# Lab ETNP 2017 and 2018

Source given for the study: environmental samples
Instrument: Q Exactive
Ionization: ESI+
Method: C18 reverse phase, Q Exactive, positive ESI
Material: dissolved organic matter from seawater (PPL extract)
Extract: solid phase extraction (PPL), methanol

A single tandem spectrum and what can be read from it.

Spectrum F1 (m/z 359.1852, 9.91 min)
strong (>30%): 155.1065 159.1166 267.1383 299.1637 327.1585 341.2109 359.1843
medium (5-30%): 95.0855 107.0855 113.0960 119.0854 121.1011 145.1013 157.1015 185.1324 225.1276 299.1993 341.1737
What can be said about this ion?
Composition C21H27O5+; not identified further. Confidence 1.00.
Fragment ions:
- 359.1843: C21H27O5+ precursor
- 341.1737: C21H25O4+ loss of H2O
- 327.1585: C20H23O4+ loss of CH4O
- 299.1637: C19H23O3+ loss of C2H4O2
- 267.1383: C18H19O2+ loss of C3H8O3
- 225.1276: C16H17O+
- 185.1324: C14H17+
- 159.1166: C12H15+
- 157.1015: C12H13+
- 155.1065: C9H15O2+
- 145.1013: C11H13+
- 121.1011: C9H13+
- 119.0854: C9H11+
- 113.0960: C7H13O+
- 107.0855: C8H11+
- 95.0855: C7H11+
